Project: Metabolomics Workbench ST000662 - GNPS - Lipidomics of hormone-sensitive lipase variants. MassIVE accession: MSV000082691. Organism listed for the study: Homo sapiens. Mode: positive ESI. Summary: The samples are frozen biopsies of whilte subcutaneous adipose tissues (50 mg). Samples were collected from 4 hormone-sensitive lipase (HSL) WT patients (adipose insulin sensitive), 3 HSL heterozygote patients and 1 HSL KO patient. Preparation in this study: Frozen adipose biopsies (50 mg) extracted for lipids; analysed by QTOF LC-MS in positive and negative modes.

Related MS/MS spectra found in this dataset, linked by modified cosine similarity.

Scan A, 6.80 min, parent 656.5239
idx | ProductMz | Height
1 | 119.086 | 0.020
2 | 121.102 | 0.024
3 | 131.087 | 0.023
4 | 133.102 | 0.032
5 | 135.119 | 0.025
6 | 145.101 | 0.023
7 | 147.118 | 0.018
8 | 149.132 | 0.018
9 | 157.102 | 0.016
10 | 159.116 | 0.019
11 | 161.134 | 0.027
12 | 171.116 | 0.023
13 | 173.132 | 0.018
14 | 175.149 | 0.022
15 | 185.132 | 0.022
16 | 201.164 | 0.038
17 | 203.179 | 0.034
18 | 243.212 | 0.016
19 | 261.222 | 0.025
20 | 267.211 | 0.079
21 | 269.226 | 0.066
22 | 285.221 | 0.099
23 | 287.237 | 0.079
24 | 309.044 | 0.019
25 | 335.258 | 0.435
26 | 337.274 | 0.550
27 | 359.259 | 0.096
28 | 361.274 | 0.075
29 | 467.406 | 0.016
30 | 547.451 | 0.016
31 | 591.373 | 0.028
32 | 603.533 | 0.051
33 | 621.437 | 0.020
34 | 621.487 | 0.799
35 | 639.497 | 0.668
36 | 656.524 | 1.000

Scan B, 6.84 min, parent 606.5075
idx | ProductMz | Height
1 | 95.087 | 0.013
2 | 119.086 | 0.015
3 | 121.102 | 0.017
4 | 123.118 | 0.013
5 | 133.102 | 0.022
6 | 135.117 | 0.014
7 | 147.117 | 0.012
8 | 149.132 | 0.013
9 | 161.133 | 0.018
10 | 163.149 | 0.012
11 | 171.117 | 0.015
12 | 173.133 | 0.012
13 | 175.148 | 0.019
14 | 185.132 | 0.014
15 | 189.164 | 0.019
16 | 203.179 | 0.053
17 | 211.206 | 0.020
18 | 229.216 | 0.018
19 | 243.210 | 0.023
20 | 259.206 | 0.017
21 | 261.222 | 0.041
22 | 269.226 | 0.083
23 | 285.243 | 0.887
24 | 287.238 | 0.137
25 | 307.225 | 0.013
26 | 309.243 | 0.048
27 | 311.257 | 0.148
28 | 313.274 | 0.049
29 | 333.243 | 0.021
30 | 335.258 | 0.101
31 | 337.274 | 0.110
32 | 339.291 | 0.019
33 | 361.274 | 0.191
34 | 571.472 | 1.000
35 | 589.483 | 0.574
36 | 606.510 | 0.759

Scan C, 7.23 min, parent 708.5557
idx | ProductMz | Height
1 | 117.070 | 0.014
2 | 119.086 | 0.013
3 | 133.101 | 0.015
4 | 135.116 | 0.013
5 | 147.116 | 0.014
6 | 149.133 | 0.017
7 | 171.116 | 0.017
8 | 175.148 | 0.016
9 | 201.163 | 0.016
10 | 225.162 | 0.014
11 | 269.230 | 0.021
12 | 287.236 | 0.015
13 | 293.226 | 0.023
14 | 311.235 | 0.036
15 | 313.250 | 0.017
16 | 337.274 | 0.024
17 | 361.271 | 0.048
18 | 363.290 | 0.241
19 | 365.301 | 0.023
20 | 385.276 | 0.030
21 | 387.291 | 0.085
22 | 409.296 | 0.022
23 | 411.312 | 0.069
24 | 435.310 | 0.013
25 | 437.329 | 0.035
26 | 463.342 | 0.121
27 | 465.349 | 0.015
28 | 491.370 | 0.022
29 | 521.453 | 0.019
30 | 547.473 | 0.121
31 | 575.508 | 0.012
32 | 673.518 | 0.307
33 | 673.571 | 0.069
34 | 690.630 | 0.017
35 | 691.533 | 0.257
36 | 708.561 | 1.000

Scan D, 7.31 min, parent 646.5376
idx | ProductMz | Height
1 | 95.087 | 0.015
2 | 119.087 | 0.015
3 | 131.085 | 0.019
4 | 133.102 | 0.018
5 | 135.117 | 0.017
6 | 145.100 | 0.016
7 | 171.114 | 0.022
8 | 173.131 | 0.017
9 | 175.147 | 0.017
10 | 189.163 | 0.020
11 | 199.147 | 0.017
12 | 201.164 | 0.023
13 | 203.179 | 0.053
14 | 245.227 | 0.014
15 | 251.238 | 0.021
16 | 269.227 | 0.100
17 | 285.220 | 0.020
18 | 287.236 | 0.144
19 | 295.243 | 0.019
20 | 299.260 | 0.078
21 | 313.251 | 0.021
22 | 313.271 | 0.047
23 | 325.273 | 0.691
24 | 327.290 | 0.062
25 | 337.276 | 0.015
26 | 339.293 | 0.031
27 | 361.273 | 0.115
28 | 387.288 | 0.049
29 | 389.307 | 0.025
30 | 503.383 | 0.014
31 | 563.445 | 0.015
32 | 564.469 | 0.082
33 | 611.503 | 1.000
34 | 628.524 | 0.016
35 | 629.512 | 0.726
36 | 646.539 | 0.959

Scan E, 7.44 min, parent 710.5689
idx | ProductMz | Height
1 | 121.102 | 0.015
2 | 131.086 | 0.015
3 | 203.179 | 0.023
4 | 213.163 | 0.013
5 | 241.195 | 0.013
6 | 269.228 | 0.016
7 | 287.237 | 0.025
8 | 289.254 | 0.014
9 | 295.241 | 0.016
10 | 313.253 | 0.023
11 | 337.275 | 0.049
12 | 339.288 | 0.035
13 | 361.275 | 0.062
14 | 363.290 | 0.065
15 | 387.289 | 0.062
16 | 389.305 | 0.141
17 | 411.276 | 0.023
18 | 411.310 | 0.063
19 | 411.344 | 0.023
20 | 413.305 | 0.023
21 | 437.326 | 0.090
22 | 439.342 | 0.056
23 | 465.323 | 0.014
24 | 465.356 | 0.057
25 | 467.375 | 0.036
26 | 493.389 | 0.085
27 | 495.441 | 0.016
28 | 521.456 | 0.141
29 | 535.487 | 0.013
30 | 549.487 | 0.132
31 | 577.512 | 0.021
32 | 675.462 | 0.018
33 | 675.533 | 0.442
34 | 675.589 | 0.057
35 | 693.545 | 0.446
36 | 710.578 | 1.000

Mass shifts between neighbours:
B to A: +50.016, +C4H2
B to D: +40.030, +C3H4
D to E: +64.031, +C5H4
C to E: +2.013, +H2

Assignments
A: Level 3: DG 38:7 | C41H66O5 | [M+NH4]+. Sum composition; the individual chains are not resolved.
B: Fragments are those of a diacylglycerol. Mass fits DG 34:4, C37H64O5, as [M+NH4]+.
D: DG 37:5, C40H68O5, [M+NH4]+; diacylglycerol by its class-specific fragments.
E: Fragments are those of a diacylglycerol. Mass fits DG 42:8, C45H72O5, as [M+NH4]+.
C: diacylglycerol; DG 42:9; C45H70O5; [M+NH4]+. Sum composition; the individual chains are not resolved.
